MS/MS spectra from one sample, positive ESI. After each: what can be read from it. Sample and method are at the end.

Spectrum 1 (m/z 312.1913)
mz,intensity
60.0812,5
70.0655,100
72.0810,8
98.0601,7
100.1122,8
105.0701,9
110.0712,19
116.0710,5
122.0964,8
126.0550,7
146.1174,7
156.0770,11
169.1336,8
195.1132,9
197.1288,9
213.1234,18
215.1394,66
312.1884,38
Likely formula C15H25N3O4 ([M+H]+, ion C15H26N3O4+). Likely class: Polypeptides. Retention time: 42 s.
Structure candidates for C15H25N3O4 [M+H]+, most likely first: 0.39 Pro-Pro-Val, CC(C)C(NC(=O)C1CCCN1C(=O)C1CCCN1)C(=O)O; 0.11 Val-pro-pro, CC(C)C(N)C(=O)N1CCCC1C(=O)N1CCCC1C(=O)O; 0.07 Pro-Val-Pro, CC(C)C(NC(=O)C1CCCN1)C(=O)N1CCCC1C(=O)O; 0.43 none of these
Peak assignments: m/z 60.0812 C3H10N+; m/z 70.0655 C4H8N+; m/z 72.0810 C4H10N+; m/z 98.0601 C5H8NO+; m/z 100.1122 C6H14N+; m/z 105.0701 C8H9+; m/z 110.0712 C5H8N3+; m/z 116.0710 C5H10NO2+; m/z 122.0964 C8H12N+; m/z 126.0550 C6H8NO2+; m/z 146.1174 C7H16NO2+; m/z 156.0770 C6H10N3O2+; m/z 169.1336 C9H17N2O+; m/z 195.1132 C10H15N2O2+; m/z 197.1288 C10H17N2O2+; m/z 213.1234 C10H17N2O3+; m/z 215.1394 C10H19N2O3+; m/z 312.1884 precursor

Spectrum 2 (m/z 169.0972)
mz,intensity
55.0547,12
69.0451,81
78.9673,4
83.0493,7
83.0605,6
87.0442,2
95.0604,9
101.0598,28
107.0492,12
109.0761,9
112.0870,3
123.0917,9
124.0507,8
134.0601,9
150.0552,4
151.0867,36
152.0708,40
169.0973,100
Likely formula C8H12N2O2 ([M+H]+, ion C8H13N2O2+). Retention time: 21 s.
Structure candidates for C8H12N2O2 [M+H]+, most likely first: 0.45 5-imidazol-1-ylpentanoic acid, O=C(O)CCCCn1ccnc1; 0.03 4-imidazol-1-ylpentanoic acid, CC(CCC(=O)O)n1ccnc1; 0.52 none of these
Peak assignments: m/z 55.0547 C4H7+; m/z 69.0451 C3H5N2+; m/z 83.0493 C5H7O+; m/z 83.0605 C4H7N2+; m/z 95.0604 C5H7N2+; m/z 101.0598 C5H9O2+; m/z 107.0492 C7H7O+; m/z 109.0761 C6H9N2+; m/z 123.0917 C7H11N2+; m/z 134.0601 C8H8NO+; m/z 151.0867 C8H11N2O+; m/z 152.0708 C8H10NO2+; m/z 169.0973 precursor

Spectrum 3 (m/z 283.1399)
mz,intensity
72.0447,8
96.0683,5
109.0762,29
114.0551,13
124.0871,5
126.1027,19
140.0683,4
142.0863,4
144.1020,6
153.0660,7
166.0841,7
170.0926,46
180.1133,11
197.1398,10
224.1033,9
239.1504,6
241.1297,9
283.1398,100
Likely formula C12H18N4O4 ([M+H]+, ion C12H19N4O4+). Likely class: Peptidomimetics. Retention time: 19 s.
Structure candidates for C12H18N4O4 [M+H]+, most likely first: 0.23 CC(=O)NCCC(=O)NC(Cc1cncn1C)C(=O)O (in silico); 0.77 none of these
Peak assignments: m/z 72.0447 C3H6NO+; m/z 109.0762 C6H9N2+; m/z 114.0551 C5H8NO2+; m/z 124.0871 C6H10N3+; m/z 126.1027 C6H12N3+; m/z 142.0863 C7H12NO2+; m/z 144.1020 C7H14NO2+; m/z 153.0660 C7H9N2O2+; m/z 166.0841 C7H10N4O+•; m/z 170.0926 C7H12N3O2+; m/z 180.1133 C9H14N3O+; m/z 197.1398 C9H17N4O+; m/z 224.1033 C10H14N3O3+; m/z 239.1504 C11H19N4O2+; m/z 241.1297 C10H17N4O3+; m/z 283.1398 precursor

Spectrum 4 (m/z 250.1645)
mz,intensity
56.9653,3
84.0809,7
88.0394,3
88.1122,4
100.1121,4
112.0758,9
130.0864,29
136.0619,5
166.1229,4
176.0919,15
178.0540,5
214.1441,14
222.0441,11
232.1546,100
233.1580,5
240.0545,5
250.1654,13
Likely formula C11H23NO5 ([M+H]+, ion C11H24NO5+). Likely class: Organooxygen compounds. Retention time: 30 s.
Structure candidates for C11H23NO5 [M+H]+, most likely first: 0.24 3-[butyl(methyl)amino]-6-(hydroxymethyl)oxane-2,4,5-triol, CCCCN(C)C1C(O)OC(CO)C(O)C1O; 0.11 3,4,5,6-tetrahydroxy-2-(pentylamino)hexanal, CCCCCNC(C=O)C(O)C(O)C(O)CO; 0.04 CCC(C)N(C)C1C(O)OC(CO)C(O)C1O; 0.61 none of these
Peak assignments: m/z 84.0809 C5H10N+; m/z 88.1122 C5H14N+; m/z 100.1121 C6H14N+; m/z 112.0758 C6H10NO+; m/z 130.0864 C6H12NO2+; m/z 176.0919 C7H14NO4+; m/z 214.1441 C11H20NO3+; m/z 232.1546 C11H22NO4+; m/z 250.1654 precursor

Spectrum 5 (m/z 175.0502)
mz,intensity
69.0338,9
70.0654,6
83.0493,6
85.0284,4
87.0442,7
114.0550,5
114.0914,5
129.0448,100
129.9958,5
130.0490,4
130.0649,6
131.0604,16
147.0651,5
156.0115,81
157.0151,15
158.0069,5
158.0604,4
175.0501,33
Likely formula C9H6N2O2 ([M+H]+, ion C9H7N2O2+). Retention time: 41 s.
Structure candidates for C9H6N2O2 [M+H]+, most likely first: 0.08 quinoxaline-2-carboxylic acid, O=C(O)c1cnc2ccccc2n1; 0.07 quinazoline-4-carboxylic acid, O=C(O)c1ncnc2ccccc12; 0.85 none of these
Peak assignments: m/z 129.0448 C8H5N2+; m/z 131.0604 C8H7N2+; m/z 175.0501 precursor

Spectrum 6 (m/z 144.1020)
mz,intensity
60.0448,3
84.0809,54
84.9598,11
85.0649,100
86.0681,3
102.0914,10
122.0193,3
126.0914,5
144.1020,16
The ion is C7H14NO2+. Retention time: 32 s.
Peak assignments: m/z 84.0809 C5H10N+; m/z 85.0649 C5H9O+; m/z 102.0914 C5H12NO+; m/z 126.0914 C7H12NO+; m/z 144.1020 precursor

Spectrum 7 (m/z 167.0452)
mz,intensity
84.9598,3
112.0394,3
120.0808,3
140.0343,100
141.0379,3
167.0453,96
Likely formula C7H6N2O3 ([M+H]+, ion C7H7N2O3+). Likely class: Pyridines and derivatives. Retention time: 40 s.
Structure candidates for C7H6N2O3 [M+H]+, most likely first: 0.12 6-carbamoylpyridine-2-carboxylic acid, NC(=O)c1cccc(C(=O)O)n1; 0.08 2-carbamoylpyridine-4-carboxylic acid, NC(=O)c1cc(C(=O)O)ccn1; 0.80 none of these
Peak assignments: m/z 140.0343 C6H6NO3+; m/z 167.0453 precursor

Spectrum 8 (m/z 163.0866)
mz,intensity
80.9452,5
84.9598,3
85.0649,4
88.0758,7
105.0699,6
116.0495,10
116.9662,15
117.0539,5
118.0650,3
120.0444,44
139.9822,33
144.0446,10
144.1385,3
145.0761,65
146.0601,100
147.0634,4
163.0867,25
Tentative composition C9H11N2O+. Another ion of the same compound would help confirm this. Retention time: 46 s.
Peak assignments: m/z 105.0699 C8H9+; m/z 116.0495 C8H6N+; m/z 120.0444 C7H6NO+; m/z 145.0761 C9H9N2+; m/z 146.0601 C9H8NO+; m/z 163.0867 precursor

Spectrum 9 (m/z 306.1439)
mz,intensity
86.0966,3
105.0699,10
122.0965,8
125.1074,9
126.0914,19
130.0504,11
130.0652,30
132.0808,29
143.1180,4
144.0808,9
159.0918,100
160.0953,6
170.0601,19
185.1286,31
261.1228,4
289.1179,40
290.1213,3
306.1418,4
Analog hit: a known compound | CC(C)(NC(=O)C(N)Cc1c[nH]c2ccccc12)C(=O)O | [M+H]+ | delta +15.9949 | +O. Ion C15H20N3O4+, neutral C15H19N3O4. The formula is firmer than the structure. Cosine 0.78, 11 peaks. Retention time: 44 s.
Peak assignments: m/z 130.0652 C9H8N+; m/z 132.0808 C9H10N+; m/z 144.0808 C10H10N+; m/z 159.0918 C10H11N2+; m/z 170.0601 C11H8NO+; m/z 261.1228 C14H17N2O3+; m/z 289.1179 C15H17N2O4+; m/z 306.1418 precursor

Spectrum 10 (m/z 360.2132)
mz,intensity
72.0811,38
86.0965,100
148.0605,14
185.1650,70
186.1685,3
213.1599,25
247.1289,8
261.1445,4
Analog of Leucylvaline (CC(C)CC(N)C(=O)NC(C(=O)O)C(C)C); mass difference +129.0426, +C5H7NO3. So [M+H]+ of C16H29N3O6. Treat the relationship as a lead only. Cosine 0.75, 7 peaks. Retention time: 38 s.
Peak assignments: m/z 72.0811 C4H10N+; m/z 86.0965 C5H12N+; m/z 185.1650 C10H21N2O+; m/z 247.1289 C10H19N2O5+; m/z 261.1445 C11H21N2O5+

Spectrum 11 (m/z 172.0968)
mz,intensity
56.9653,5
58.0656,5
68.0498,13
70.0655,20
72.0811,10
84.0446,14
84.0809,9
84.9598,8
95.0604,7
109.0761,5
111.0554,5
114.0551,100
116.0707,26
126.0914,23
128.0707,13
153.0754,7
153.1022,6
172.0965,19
Likely formula C8H13NO3 ([M+H]+, ion C8H14NO3+). Retention time: 20 s.
Structure candidates for C8H13NO3 [M+H]+, most likely first: 0.12 CC(=O)CC1CCC(C(=O)O)N1 (in silico); 0.88 none of these
Peak assignments: m/z 58.0656 C3H8N+; m/z 68.0498 C4H6N+; m/z 70.0655 C4H8N+; m/z 72.0811 C4H10N+; m/z 84.0446 C4H6NO+; m/z 84.0809 C5H10N+; m/z 114.0551 C5H8NO2+; m/z 116.0707 C5H10NO2+; m/z 126.0914 C7H12NO+; m/z 128.0707 C6H10NO2+; m/z 172.0965 precursor

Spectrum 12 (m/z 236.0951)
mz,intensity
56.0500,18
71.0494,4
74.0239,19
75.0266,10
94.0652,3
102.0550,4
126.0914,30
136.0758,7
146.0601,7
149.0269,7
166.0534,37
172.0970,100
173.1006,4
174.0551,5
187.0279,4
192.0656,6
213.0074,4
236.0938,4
Likely formula C9H17NO4S ([M+H]+, ion C9H18NO4S+). Likely class: Carboxylic acids and derivatives. Retention time: 33 s.
Peak assignments: m/z 56.0500 C3H6N+; m/z 74.0239 C2H4NO2+; m/z 75.0266 C3H7S+; m/z 126.0914 C7H12NO+; m/z 136.0758 C8H10NO+; m/z 146.0601 C9H8NO+; m/z 149.0269 C5H9O3S+; m/z 166.0534 C5H12NO3S+; m/z 172.0970 C8H14NO3+; m/z 236.0938 precursor

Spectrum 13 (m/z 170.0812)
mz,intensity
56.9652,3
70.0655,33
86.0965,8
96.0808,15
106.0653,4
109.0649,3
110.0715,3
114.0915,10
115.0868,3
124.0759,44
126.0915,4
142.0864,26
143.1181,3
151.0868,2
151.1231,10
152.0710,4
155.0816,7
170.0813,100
The ion is C8H12NO3+. Retention time: 35 s.
Structure candidates for C8H11NO3 [M+H]+, most likely first: 0.13 CC1OC(=O)C2CCCN2C1=O; 0.87 none of these
Peak assignments: m/z 70.0655 C4H8N+; m/z 86.0965 C5H12N+; m/z 96.0808 C6H10N+; m/z 106.0653 C7H8N+; m/z 109.0649 C7H9O+; m/z 114.0915 C6H12NO+; m/z 124.0759 C7H10NO+; m/z 126.0915 C7H12NO+; m/z 142.0864 C7H12NO2+; m/z 152.0710 C8H10NO2+; m/z 170.0813 precursor

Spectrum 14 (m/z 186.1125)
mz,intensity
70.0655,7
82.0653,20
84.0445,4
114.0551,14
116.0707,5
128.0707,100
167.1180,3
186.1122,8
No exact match. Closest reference: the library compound, CCC(C)C(NC(C)CC(C)=O)C(=O)O ([M+H]+ 216.1594), shifted by -30.0470 (-C2H6). That gives C9H15NO3 ([M+H]+). The link is tentative. Retention time: 23 s.
Peak assignments: m/z 70.0655 C4H8N+; m/z 82.0653 C5H8N+; m/z 84.0445 C4H6NO+; m/z 114.0551 C5H8NO2+; m/z 116.0707 C5H10NO2+; m/z 128.0707 C6H10NO2+; m/z 186.1122 precursor

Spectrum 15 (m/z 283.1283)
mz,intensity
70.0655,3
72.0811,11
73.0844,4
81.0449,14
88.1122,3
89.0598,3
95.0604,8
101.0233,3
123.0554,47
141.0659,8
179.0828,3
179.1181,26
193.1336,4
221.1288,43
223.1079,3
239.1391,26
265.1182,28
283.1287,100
Likely formula C13H18N2O5 ([M+H]+, ion C13H19N2O5+). Likely class: Carboxylic acids and derivatives. Retention time: 34 s.
Peak assignments: m/z 70.0655 C4H8N+; m/z 72.0811 C4H10N+; m/z 81.0449 C4H5N2+; m/z 88.1122 C5H14N+; m/z 89.0598 C4H9O2+; m/z 95.0604 C5H7N2+; m/z 101.0233 C4H5O3+; m/z 123.0554 C6H7N2O+; m/z 141.0659 C6H9N2O2+; m/z 179.1181 C10H15N2O+; m/z 193.1336 C11H17N2O+; m/z 221.1288 C12H17N2O2+; m/z 223.1079 C11H15N2O3+; m/z 239.1391 C12H19N2O3+; m/z 265.1182 C13H17N2O4+; m/z 283.1287 precursor

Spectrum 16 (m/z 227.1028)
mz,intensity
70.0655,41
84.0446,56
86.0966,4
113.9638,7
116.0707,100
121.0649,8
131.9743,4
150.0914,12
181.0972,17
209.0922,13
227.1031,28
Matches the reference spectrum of PyroGlu-Pro. Formula C10H14N2O4, ion [M+H]+, structure O=C1CCC(C(=O)N2CCCC2C(=O)O)N1. Class: Organic acids and derivatives / Carboxylic acids and derivatives. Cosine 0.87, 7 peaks. Retention time: 34 s.
Peak assignments: m/z 70.0655 C4H8N+ pyrrolinium (proline/pyrrolidine immonium); m/z 84.0446 C4H6NO+ (*C1CCC(=O)N1); m/z 116.0707 C5H10NO2+; m/z 181.0972 C9H13N2O2+; m/z 209.0922 C10H13N2O3+; m/z 227.1031 precursor

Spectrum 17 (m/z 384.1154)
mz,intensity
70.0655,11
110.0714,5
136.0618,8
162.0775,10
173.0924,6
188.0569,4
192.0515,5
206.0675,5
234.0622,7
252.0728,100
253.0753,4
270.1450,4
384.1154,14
Tentative: S-N6-succinyladenosine (C14H17N5O8, [M+H]+), c1(NC(CC(=O)O)C(=O)O)ncnc2c1ncn2C1OC(CO)C(O)C1O, or a close isomer. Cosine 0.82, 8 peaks. Retention time: 37 s.
Peak assignments: m/z 136.0618 C5H6N5+; m/z 162.0775 C7H8N5+; m/z 188.0569 C8H6N5O+; m/z 206.0675 C8H8N5O2+; m/z 252.0728 C9H10N5O4+; m/z 384.1154 precursor

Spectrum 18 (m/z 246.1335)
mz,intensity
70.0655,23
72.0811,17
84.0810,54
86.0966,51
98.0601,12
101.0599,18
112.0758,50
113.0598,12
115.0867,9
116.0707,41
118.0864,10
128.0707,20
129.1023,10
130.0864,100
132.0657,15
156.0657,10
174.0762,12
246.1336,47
Likely formula C11H19NO5 ([M+H]+, ion C11H20NO5+). Likely class: Carboxylic acids and derivatives. Retention time: 25 s.
Peak assignments: m/z 70.0655 C4H8N+; m/z 72.0811 C4H10N+; m/z 84.0810 C5H10N+; m/z 86.0966 C5H12N+; m/z 98.0601 C5H8NO+; m/z 101.0599 C5H9O2+; m/z 112.0758 C6H10NO+; m/z 113.0598 C6H9O2+; m/z 116.0707 C5H10NO2+; m/z 118.0864 C5H12NO2+; m/z 128.0707 C6H10NO2+; m/z 130.0864 C6H12NO2+; m/z 132.0657 C5H10NO3+; m/z 156.0657 C7H10NO3+; m/z 174.0762 C7H12NO4+; m/z 246.1336 precursor

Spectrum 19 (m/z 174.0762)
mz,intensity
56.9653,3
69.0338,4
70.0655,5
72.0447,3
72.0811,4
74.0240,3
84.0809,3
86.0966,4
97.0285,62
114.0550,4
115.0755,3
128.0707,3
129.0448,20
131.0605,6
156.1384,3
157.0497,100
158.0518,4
The ion is C7H12NO4+. Retention time: 35 s.
Structure candidates for C7H8O4 [M+NH4]+, most likely first: 0.09 [(2R)-4-methyl-5-oxo-2H-furan-2-yl] acetate, CC(=O)OC1C=C(C)C(=O)O1; 0.05 4-carboxymethyl-3-methylbut-2-en-1,4-olide, CC1=CC(=O)OC1CC(=O)O; 0.86 none of these
Peak assignments: m/z 97.0285 C5H5O2+; m/z 157.0497 C7H9O4+

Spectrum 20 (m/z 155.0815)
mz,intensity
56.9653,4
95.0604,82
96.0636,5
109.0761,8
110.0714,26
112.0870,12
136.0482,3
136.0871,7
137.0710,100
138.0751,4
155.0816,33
Likely formula C7H10N2O2 ([M+H]+, ion C7H11N2O2+). Retention time: 19 s.
Structure candidates for C7H10N2O2 [M+H]+, most likely first: 0.10 3-(1-methylimidazol-4-yl)propanoic acid, Cn1cnc(CCC(=O)O)c1; 0.90 none of these
Peak assignments: m/z 95.0604 C5H7N2+; m/z 109.0761 C6H9N2+; m/z 137.0710 C7H9N2O+; m/z 155.0816 precursor

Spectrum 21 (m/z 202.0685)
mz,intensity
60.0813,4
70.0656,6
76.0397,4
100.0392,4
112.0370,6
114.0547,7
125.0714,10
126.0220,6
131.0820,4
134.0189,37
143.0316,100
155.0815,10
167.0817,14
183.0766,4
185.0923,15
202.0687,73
Likely formula C6H13NO5 ([M+Na]+, ion C6H13NNaO5+). Retention time: 14 s.
Structure candidates for C6H13NO5 [M+Na]+, most likely first: 0.43 Glucosamine, NC1C(O)OC(CO)C(O)C1O; 0.12 2-amino-3,4,5,6-tetrahydroxyhexanal, NC(C=O)C(O)C(O)C(O)CO; 0.05 6-iminohexane-1,2,3,4,5-pentol, N=CC(O)C(O)C(O)C(O)CO; 0.40 none of these
Peak assignments: m/z 60.0813 C3H10N+; m/z 70.0656 C4H8N+; m/z 76.0397 C2H6NO2+; m/z 112.0370 C3H7NNaO2+; m/z 114.0547 C5H8NO2+; m/z 143.0316 C4H8NaO4+; m/z 202.0687 precursor

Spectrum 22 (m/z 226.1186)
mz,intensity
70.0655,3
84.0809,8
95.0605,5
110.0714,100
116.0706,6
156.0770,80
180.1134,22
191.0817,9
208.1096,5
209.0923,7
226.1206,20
Likely formula C10H15N3O3 ([M+H]+, ion C10H16N3O3+). Likely class: Carboxylic acids and derivatives. Retention time: 22 s.
Peak assignments: m/z 84.0809 C5H10N+; m/z 95.0605 C5H7N2+; m/z 110.0714 C5H8N3+; m/z 116.0706 C5H10NO2+; m/z 156.0770 C6H10N3O2+; m/z 180.1134 C9H14N3O+; m/z 191.0817 C10H11N2O2+; m/z 209.0923 C10H13N2O3+; m/z 226.1206 precursor

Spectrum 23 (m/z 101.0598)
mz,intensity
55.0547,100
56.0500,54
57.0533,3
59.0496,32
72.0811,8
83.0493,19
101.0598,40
The ion is C5H9O2+. Retention time: 16 s.
Peak assignments: m/z 55.0547 C4H7+; m/z 59.0496 C3H7O+; m/z 83.0493 C5H7O+; m/z 101.0598 precursor

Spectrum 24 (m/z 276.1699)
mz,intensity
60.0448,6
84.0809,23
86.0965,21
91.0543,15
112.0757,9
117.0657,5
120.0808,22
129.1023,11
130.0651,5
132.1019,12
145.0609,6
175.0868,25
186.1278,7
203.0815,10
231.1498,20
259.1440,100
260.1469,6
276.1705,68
The ion is C15H22N3O2+. Likely class: Carboxylic acids and derivatives. Retention time: 40 s.
Structure candidates for C15H21N3O2 [M+H]+, most likely first: 0.41 3-(4-aminobutyl)-6-benzylpiperazine-2,5-dione, NCCCCC1NC(=O)C(Cc2ccccc2)NC1=O; 0.59 none of these
Peak assignments: m/z 60.0448 C2H6NO+; m/z 84.0809 C5H10N+; m/z 86.0965 C5H12N+; m/z 91.0543 C7H7+; m/z 112.0757 C6H10NO+; m/z 117.0657 C4H9N2O2+; m/z 120.0808 C8H10N+; m/z 129.1023 C6H13N2O+; m/z 130.0651 C9H8N+; m/z 132.1019 C6H14NO2+; m/z 175.0868 C10H11N2O+; m/z 186.1278 C13H16N+; m/z 203.0815 C11H11N2O2+; m/z 231.1498 C14H19N2O+; m/z 259.1440 C15H19N2O2+; m/z 276.1705 precursor

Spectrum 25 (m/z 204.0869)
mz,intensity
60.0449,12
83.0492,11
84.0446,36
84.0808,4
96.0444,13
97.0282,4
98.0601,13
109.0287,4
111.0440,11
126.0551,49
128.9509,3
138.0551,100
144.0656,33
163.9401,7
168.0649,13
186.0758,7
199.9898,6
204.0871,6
Neutral formula C8H15NO6 ([M+H-H2O]+); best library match N-acetylglucosamine, SMILES CC(O)=NC1C(O)OC(CO)C(O)C1O. The spectrum does not separate it from N-Acetyl-D-Mannosamine (CC(=O)NC(C=O)C(O)C(O)C(O)CO). Compound class: Organic oxygen compounds / Organooxygen compounds. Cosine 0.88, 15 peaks. Retention time: 13 s.
Peak assignments: m/z 60.0449 C2H6NO+; m/z 84.0446 C4H6NO+; m/z 96.0444 C5H6NO+; m/z 97.0282 C5H5O2+; m/z 98.0601 C5H8NO+; m/z 109.0287 C6H5O2+; m/z 126.0551 C6H8NO2+; m/z 138.0551 C7H8NO2+; m/z 144.0656 C6H10NO3+; m/z 168.0649 C8H10NO3+; m/z 186.0758 C8H12NO4+; m/z 204.0871 precursor

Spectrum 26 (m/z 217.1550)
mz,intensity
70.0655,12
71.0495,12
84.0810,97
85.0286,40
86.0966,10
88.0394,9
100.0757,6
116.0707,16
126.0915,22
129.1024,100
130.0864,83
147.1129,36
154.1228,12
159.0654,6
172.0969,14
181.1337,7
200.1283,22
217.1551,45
Tentative: Lys-C4:0 (C10H20N2O3, [M+H]+), CCCC(=O)NC(CCCCN)C(=O)O, or a close isomer. The spectrum does not separate it from C4:0 N-Acyl Lysine (CCCC(=O)NCCCCC(N)C(=O)O). Retention time: 23 s.
Peak assignments: m/z 70.0655 C4H8N+; m/z 71.0495 C4H7O+; m/z 84.0810 C5H10N+; m/z 86.0966 C5H12N+; m/z 88.0394 C3H6NO2+; m/z 116.0707 C5H10NO2+; m/z 129.1024 C6H13N2O+; m/z 130.0864 C6H12NO2+; m/z 147.1129 C6H15N2O2+; m/z 154.1228 C9H16NO+; m/z 181.1337 C10H17N2O+; m/z 200.1283 C10H18NO3+; m/z 217.1551 precursor

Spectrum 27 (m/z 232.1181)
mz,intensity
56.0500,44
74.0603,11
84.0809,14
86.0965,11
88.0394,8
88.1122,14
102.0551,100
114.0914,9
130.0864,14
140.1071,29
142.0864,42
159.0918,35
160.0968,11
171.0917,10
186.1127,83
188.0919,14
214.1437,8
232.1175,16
Likely formula C10H17NO5 ([M+H]+, ion C10H18NO5+). Likely class: Carboxylic acids and derivatives. Retention time: 28 s.
Structure candidates for C10H17NO5 [M+H]+, most likely first: 0.06 CCC(C)C(=O)C(=O)NC(C(=O)O)C(C)O (in silico); 0.04 CC(C)CC(=O)C(=O)NC(C(=O)O)C(C)O (in silico); 0.90 none of these
Peak assignments: m/z 56.0500 C3H6N+; m/z 74.0603 C3H8NO+; m/z 84.0809 C5H10N+; m/z 86.0965 C5H12N+; m/z 88.0394 C3H6NO2+; m/z 88.1122 C5H14N+; m/z 102.0551 C4H8NO2+; m/z 114.0914 C6H12NO+; m/z 130.0864 C6H12NO2+; m/z 140.1071 C8H14NO+; m/z 142.0864 C7H12NO2+; m/z 186.1127 C9H16NO3+; m/z 188.0919 C8H14NO4+; m/z 232.1175 precursor

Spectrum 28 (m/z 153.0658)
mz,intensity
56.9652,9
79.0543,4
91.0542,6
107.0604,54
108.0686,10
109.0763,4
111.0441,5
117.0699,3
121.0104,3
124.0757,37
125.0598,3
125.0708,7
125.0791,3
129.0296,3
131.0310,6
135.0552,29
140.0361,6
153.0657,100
Likely formula C7H8N2O2 ([M+H]+, ion C7H9N2O2+). Retention time: 43 s.
Peak assignments: m/z 79.0543 C6H7+; m/z 107.0604 C6H7N2+; m/z 108.0686 C6H8N2+•; m/z 109.0763 C6H9N2+; m/z 111.0441 C6H7O2+; m/z 125.0708 C6H9N2O+; m/z 135.0552 C7H7N2O+; m/z 153.0657 precursor

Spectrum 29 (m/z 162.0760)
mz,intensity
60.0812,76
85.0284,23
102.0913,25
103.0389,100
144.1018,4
The ion is C6H12NO4+. Retention time: 14 s.
Peak assignments: m/z 60.0812 C3H10N+; m/z 85.0284 C4H5O2+; m/z 103.0389 C4H7O3+

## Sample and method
Source given for the study: environmental samples
Instrument: Q Exactive
Preparation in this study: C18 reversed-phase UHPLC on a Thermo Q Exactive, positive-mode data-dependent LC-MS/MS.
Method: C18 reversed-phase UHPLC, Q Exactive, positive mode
Project: EMP 500 Metabolomics
MassIVE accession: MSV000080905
